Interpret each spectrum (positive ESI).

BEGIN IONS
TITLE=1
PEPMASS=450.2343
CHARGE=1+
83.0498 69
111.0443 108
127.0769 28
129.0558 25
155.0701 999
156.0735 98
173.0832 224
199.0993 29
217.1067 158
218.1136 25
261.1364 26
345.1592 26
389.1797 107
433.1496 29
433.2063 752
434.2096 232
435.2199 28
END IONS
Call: Composition C20H36NO10+; not identified further. Eluted at 10.4 min.
Annotated peaks: 83.0498: C5H7O+; 111.0443: C6H7O2+; 155.0701: C8H11O3+; 173.0832: C11H11NO+•; 217.1067: C10H17O5+; 389.1797: C18H29O9+ (loss of C2H7NO); 433.2063: C20H33O10+ (loss of NH3)

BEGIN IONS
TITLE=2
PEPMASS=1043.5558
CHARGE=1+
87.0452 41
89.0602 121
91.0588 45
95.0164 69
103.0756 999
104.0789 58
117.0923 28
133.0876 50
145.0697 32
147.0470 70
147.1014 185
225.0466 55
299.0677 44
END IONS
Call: Unknown. Eluted at 10.0 min.

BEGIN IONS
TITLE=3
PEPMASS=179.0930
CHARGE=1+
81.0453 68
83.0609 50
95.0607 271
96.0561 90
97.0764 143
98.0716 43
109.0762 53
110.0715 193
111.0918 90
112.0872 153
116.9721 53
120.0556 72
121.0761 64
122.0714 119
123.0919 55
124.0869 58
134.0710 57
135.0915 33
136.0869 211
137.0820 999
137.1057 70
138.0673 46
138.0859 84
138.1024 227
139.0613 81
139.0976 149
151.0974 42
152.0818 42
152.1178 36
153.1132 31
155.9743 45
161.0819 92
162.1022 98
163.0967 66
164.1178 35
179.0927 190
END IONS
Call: Composition C8H11N4O+; not identified further. Eluted at 10.6 min.
Annotated peaks: 81.0453: C4H5N2+ (loss of C4H6N2O); 83.0609: C4H7N2+ (loss of C4H4N2O); 95.0607: C5H7N2+ (loss of C3H4N2O); 96.0561: C4H6N3+ (loss of C4H5NO); 97.0764: C5H9N2+ (loss of C3H2N2O); 98.0716: C4H8N3+ (loss of C4H3NO); 109.0762: C6H9N2+ (loss of C2H2N2O); 110.0715: C5H8N3+ (loss of C3H3NO); 111.0918: C6H11N2+ (loss of C2N2O); 112.0872: C5H10N3+ (loss of C3HNO); 120.0556: C6H6N3+ (loss of C2H5NO); 121.0761: C7H9N2+ (loss of CH2N2O); 122.0714: C6H8N3+ (loss of C2H3NO); 123.0919: C7H11N2+ (loss of CN2O); 124.0869: C6H10N3+ (loss of C2HNO); 134.0710: C7H8N3+ (loss of CH3NO); 136.0869: C7H10N3+ (loss of HNCO); 137.0820: C6H9N4+ (loss of C2H2O); 138.0673: C6H8N3O+ (loss of C2H3N); 139.0613: C5H7N4O+ (loss of C3H4); 151.0974: C7H11N4+ (loss of CO); 152.0818: C7H10N3O+ (loss of HCN); 161.0819: C8H9N4+ (loss of H2O); 179.0927: C8H11N4O+ (precursor)

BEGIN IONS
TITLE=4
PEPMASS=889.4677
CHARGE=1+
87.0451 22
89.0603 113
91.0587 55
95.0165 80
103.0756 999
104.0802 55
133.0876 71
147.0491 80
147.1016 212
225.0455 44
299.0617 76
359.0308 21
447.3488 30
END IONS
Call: Unknown. Eluted at 10.3 min.

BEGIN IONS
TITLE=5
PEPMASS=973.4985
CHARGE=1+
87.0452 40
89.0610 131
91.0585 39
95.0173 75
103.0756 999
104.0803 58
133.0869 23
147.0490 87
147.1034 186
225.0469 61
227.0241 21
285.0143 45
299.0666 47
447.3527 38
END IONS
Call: Unknown. Eluted at 10.1 min.

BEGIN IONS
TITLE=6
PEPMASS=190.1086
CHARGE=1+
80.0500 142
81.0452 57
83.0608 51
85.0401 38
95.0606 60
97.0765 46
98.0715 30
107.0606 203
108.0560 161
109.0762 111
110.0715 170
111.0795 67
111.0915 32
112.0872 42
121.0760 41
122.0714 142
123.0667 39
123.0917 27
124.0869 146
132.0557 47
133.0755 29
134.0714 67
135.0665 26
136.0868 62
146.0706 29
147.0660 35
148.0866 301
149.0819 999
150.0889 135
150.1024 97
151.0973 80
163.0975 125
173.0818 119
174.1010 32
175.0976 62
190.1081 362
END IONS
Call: Composition C9H12N5+; not identified further. Eluted at 10.4 min.
Annotated peaks: 80.0500: C5H6N+; 81.0452: C4H5N2+; 83.0608: C4H7N2+; 95.0606: C5H7N2+ (loss of C4H5N3); 97.0765: C5H9N2+ (loss of C4H3N3); 107.0606: C6H7N2+ (loss of C3H5N3); 108.0560: C5H6N3+ (loss of C4H6N2); 109.0762: C6H9N2+ (loss of C3H3N3); 110.0715: C5H8N3+ (loss of C4H4N2); 112.0872: C5H10N3+ (loss of C4H2N2); 121.0760: C7H9N2+ (loss of C2H3N3); 122.0714: C6H8N3+ (loss of C3H4N2); 124.0869: C6H10N3+ (loss of C3H2N2); 132.0557: C7H6N3+ (loss of C2H6N2); 134.0714: C7H8N3+ (loss of C2H4N2); 136.0868: C7H10N3+ (loss of C2H2N2); 148.0866: C8H10N3+ (loss of CH2N2); 149.0819: C7H9N4+ (loss of C2H3N); 150.1024: C8H12N3+ (loss of CN2); 151.0973: C7H11N4+ (loss of C2HN); 163.0975: C8H11N4+ (loss of HCN); 173.0818: C9H9N4+ (loss of NH3); 190.1081: C9H12N5+ (precursor)

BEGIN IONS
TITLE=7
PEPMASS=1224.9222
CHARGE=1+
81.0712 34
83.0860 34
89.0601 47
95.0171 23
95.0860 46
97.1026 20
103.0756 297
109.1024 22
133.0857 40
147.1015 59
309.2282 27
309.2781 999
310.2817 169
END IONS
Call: Unassigned. Eluted at 10.1 min.

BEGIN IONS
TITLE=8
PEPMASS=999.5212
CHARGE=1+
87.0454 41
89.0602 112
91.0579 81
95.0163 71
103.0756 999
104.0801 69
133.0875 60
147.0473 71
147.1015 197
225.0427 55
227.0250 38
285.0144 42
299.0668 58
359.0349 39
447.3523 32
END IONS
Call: Not annotated. Eluted at 10.0 min.

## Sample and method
MS platform: Q Exactive
Study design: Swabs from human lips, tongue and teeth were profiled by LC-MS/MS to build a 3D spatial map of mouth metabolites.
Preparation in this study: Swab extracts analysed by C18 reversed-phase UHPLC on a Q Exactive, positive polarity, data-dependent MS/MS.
Method: C18 RP-UHPLC, Q Exactive, positive mode
Run type: standard
Dataset: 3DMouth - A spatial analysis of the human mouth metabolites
